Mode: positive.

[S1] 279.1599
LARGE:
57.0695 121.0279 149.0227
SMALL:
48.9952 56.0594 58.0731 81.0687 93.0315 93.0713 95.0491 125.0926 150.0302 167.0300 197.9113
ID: Unknown. Retention 1221 s.

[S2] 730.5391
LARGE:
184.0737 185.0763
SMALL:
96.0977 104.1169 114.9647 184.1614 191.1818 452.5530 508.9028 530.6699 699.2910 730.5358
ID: [M+H]+ of PC 32:2, C40H76NO8P (rule-based lipid annotation). Retention 1043 s.
Annotated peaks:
  184.0737 = C5H15NO4P+
  730.5358 = C40H77NO8P+ (precursor)

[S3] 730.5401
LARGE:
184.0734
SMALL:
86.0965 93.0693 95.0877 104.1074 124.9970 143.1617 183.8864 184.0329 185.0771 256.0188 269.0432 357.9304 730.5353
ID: Unknown. Retention 1205 s.

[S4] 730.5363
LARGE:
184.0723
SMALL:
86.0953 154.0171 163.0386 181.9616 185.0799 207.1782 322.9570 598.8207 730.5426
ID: [M+H]+ of PC 32:2, C40H76NO8P (rule-based lipid annotation). Retention 1014 s.
Annotated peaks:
  86.0953 = C5H12N+
  163.0386 = C9H7O3+
  184.0723 = C5H15NO4P+
  185.0799 = C9H13O4+
  730.5426 = C40H77NO8P+ (precursor)

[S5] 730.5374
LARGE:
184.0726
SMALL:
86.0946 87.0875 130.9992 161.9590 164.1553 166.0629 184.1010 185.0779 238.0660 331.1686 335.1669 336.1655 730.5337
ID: Fragments are those of a phosphatidylcholine. Mass fits PC 32:2, C40H76NO8P, as [M+H]+. Retention 1028 s.
Annotated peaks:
  161.9590 = C3HNO5P+
  166.0629 = C5H13NO3P+
  184.0726 = C5H15NO4P+
  331.1686 = C23H23O2+
  730.5337 = C40H77NO8P+ (precursor)

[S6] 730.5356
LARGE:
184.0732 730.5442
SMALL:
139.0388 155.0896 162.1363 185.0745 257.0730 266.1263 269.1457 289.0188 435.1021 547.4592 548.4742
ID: PC 32:2, C40H76NO8P, [M+H]+; phosphatidylcholine by its class-specific fragments. Retention 1090 s.
Annotated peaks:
  139.0388 = C7H7O3+
  184.0732 = C5H15NO4P+
  730.5442 = C40H77NO8P+ (precursor)

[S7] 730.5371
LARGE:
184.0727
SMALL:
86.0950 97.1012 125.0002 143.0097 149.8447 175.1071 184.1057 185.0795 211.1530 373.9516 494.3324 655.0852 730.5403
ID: Lipid: PC 32:2 (C40H76NO8P, [M+H]+). Retention 1239 s.
Annotated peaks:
  125.0002 = C2H6O4P+
  184.0727 = C5H15NO4P+
  185.0795 = C9H13O4+
  730.5403 = C40H77NO8P+ (precursor)

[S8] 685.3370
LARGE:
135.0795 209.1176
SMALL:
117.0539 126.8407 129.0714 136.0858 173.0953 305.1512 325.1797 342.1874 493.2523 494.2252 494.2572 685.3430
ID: Formula C37H42F2N8O3 ([M+H]+), rings plus double bonds: 20. No structure assigned. Retention 1085 s.
Annotated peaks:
  117.0539 = C5H9O3+
  129.0714 = C7H10FO+
  209.1176 = C12H17O3+
  342.1874 = C18H26F2NO3+
  685.3430 = C37H43F2N8O3+ (precursor)

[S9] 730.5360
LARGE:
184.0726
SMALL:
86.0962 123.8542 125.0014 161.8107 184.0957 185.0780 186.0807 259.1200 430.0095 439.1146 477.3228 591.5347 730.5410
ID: PC 32:2, C40H76NO8P, [M+H]+; phosphatidylcholine by its class-specific fragments. Sum composition; the individual chains are not resolved. Retention 1225 s.
Annotated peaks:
  86.0962 = C5H12N+
  184.0726 = C5H15NO4P+
  730.5410 = C40H77NO8P+ (precursor)

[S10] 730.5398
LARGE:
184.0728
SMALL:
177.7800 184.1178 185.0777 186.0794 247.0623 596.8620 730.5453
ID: Level 3: PC 32:2 | C40H76NO8P | [M+H]+. Retention 1034 s.
Annotated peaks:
  184.0728 = C5H15NO4P+

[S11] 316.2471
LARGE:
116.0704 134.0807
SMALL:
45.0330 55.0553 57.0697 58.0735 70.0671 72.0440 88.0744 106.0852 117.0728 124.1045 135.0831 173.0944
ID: Ion formula C17H34NO4+; adduct and structure open. Class: Fatty Acyls. (p = 1.00). Retention 1136 s.
Annotated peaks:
  45.0330 = C2H5O+
  57.0697 = C4H9+
  106.0852 = C4H12NO2+
  116.0704 = C5H10NO2+
  134.0807 = C5H12NO3+

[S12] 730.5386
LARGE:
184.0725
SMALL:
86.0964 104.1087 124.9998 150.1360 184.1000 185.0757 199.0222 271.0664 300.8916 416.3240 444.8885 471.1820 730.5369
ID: phosphatidylcholine; PC 32:2; C40H76NO8P; [M+H]+. Retention 1186 s.
Annotated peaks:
  86.0964 = C5H12N+
  124.9998 = C2H6O4P+
  184.0725 = C5H15NO4P+
  730.5369 = C40H77NO8P+ (precursor)

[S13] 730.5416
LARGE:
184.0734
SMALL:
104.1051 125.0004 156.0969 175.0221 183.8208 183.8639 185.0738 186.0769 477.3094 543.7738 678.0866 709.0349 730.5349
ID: Unassigned. Retention 1064 s.

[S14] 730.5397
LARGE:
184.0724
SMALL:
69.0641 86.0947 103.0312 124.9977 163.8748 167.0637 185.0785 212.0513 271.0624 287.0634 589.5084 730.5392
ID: Fragments are those of a phosphatidylcholine. Mass fits PC 32:2, C40H76NO8P, as [M+H]+. Retention 1108 s.
Annotated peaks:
  184.0724 = C5H15NO4P+
  730.5392 = C40H77NO8P+ (precursor)

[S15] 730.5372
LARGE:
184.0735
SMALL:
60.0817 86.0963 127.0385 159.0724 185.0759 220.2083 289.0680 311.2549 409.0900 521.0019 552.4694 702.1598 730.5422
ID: phosphatidylcholine; PC 32:2; C40H76NO8P; [M+H]+. Retention 1139 s.
Annotated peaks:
  86.0963 = C5H12N+
  127.0385 = C6H7O3+
  184.0735 = C5H15NO4P+
  730.5422 = C40H77NO8P+ (precursor)

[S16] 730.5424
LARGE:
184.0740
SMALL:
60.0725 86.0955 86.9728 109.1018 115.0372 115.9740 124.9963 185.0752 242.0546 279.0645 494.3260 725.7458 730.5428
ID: Unassigned. Retention 1067 s.

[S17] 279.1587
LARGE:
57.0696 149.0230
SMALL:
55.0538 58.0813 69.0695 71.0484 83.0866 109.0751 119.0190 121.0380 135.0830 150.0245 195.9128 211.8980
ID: Ion C16H23O4+, likely [M+H]+ of C16H22O4; structure open. Class: Benzene and substituted derivatives. (p = 0.91). Retention 1234 s.
Annotated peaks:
  55.0538 = C4H7+
  57.0696 = C4H9+
  69.0695 = C5H9+
  71.0484 = C4H7O+
  149.0230 = C8H5O3+
Possible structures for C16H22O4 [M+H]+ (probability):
  Dibutyl phthalate, CCCCOC(=O)c1ccccc1C(=O)OCCCC 0.18
  Diisobutyl phthalate, CC(C)COC(=O)c1ccccc1C(=O)OCC(C)C 0.09
  Octyl hydrogen phthalate, CCCCCCCCOC(=O)c1ccccc1C(=O)O 0.06
  something else 0.67

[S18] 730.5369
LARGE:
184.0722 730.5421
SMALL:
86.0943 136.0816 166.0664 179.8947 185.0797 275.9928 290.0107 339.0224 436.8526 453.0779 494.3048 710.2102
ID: PC 32:2, C40H76NO8P, [M+H]+; phosphatidylcholine by its class-specific fragments. Retention 1049 s.
Annotated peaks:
  184.0722 = C5H15NO4P+
  185.0797 = C9H13O4+
  730.5421 = C40H77NO8P+ (precursor)

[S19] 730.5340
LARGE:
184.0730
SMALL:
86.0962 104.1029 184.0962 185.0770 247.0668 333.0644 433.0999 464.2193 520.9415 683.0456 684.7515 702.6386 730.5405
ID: Level 3: PC 32:2 | C40H76NO8P | [M+H]+. Retention 1041 s.
Annotated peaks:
  86.0962 = C5H12N+
  184.0730 = C5H15NO4P+
  184.0962 = C9H14NO3+
  730.5405 = C40H77NO8P+ (precursor)

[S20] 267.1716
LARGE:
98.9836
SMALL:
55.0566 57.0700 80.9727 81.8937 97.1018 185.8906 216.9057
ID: Ion C12H28O4P+, likely [M+H]+ of C12H27O4P; structure open. Class: Organic phosphoric acids and derivatives. (p = 0.97). Retention 1117 s.
Annotated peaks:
  57.0700 = C4H9+
  80.9727 = H2O3P+
  97.1018 = C7H13+
  98.9836 = H4O4P+
Possible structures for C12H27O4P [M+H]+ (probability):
  Tributyl phosphate, CCCCOP(=O)(OCCCC)OCCCC 0.25
  Triisobutyl phosphate, CC(C)COP(=O)(OCC(C)C)OCC(C)C 0.06
  something else 0.69

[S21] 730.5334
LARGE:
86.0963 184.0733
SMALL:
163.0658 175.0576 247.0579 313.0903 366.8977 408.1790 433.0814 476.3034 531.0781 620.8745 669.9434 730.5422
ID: phosphatidylcholine; PC 32:2; C40H76NO8P; [M+H]+. Retention 1050 s.
Annotated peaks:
  86.0963 = C5H12N+
  184.0733 = C5H15NO4P+
  247.0579 = C6H16O8P+
  408.1790 = C17H31NO8P+
  730.5422 = C40H77NO8P+ (precursor)

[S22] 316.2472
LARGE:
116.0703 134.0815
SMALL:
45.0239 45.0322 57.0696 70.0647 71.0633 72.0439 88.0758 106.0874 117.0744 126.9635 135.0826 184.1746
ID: Ion formula C17H34NO4+; adduct and structure open. (p = 1.00). Retention 1136 s.
Annotated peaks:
  70.0647 = C4H8N+
  72.0439 = C3H6NO+
  88.0758 = C4H10NO+
  116.0703 = C5H10NO2+
  134.0815 = C5H12NO3+

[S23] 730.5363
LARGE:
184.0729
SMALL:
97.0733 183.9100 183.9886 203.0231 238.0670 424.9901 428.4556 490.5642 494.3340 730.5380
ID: PC 32:2, C40H76NO8P, [M+H]+; phosphatidylcholine by its class-specific fragments. Retention 1037 s.
Annotated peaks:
  184.0729 = C5H15NO4P+
  730.5380 = C40H77NO8P+ (precursor)

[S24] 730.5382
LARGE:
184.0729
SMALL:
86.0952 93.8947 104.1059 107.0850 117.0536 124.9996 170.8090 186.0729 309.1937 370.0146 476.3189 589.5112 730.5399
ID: phosphatidylcholine; PC 32:2; C40H76NO8P; [M+H]+. Retention 1190 s.
Annotated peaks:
  124.9996 = C2H6O4P+
  184.0729 = C5H15NO4P+
  730.5399 = C40H77NO8P+ (precursor)

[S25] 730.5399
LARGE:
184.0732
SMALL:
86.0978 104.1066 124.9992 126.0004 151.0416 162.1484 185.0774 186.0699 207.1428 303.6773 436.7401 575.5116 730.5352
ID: PC 32:2, C40H76NO8P, [M+H]+; phosphatidylcholine by its class-specific fragments. Retention 1171 s.
Annotated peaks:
  124.9992 = C2H6O4P+
  184.0732 = C5H15NO4P+
  730.5352 = C40H77NO8P+ (precursor)

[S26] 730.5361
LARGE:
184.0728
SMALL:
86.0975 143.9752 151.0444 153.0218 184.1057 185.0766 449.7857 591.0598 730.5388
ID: Lipid: PC 32:2 (C40H76NO8P, [M+H]+). Retention 1066 s.
Annotated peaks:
  184.0728 = C5H15NO4P+
  730.5388 = C40H77NO8P+ (precursor)

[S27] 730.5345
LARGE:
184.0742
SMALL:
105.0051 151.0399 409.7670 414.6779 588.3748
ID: PC 32:2, C40H76NO8P, [M+H]+; phosphatidylcholine by its class-specific fragments. Retention 1013 s.

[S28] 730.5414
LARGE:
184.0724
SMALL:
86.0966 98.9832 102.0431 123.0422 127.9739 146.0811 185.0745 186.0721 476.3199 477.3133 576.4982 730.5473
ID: Not annotated. Retention 1103 s.

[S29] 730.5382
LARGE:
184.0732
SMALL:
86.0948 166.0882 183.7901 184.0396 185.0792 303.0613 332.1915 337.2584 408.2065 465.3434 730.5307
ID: Lipid: PC 32:2 (C40H76NO8P, [M+H]+). Retention 1050 s.
Annotated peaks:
  184.0396 = C11H6NO2+
  184.0732 = C5H15NO4P+
  730.5307 = C40H77NO8P+ (precursor)

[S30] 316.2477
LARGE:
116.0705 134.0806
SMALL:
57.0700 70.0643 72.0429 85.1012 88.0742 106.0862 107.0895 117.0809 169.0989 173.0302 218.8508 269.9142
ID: Ion formula C17H34NO4+; adduct and structure open. Class: Fatty Acyls. (p = 1.00). Retention 1133 s.
Annotated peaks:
  57.0700 = C4H9+
  70.0643 = C4H8N+
  85.1012 = C6H13+
  106.0862 = C4H12NO2+
  116.0705 = C5H10NO2+
  134.0806 = C5H12NO3+

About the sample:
Sample origin: Nepenthes x ventrata
MS platform: Bruker Daltonics maXis series
Preparation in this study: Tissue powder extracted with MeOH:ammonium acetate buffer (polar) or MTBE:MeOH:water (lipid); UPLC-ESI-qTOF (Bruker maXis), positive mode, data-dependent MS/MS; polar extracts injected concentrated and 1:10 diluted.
Extract: polar (methanol buffer)
Treatment: fed Drosophila melanogaster
Material: pitcher tissue
Method: concentrated injection, positive mode
Time: 72 h
Dataset: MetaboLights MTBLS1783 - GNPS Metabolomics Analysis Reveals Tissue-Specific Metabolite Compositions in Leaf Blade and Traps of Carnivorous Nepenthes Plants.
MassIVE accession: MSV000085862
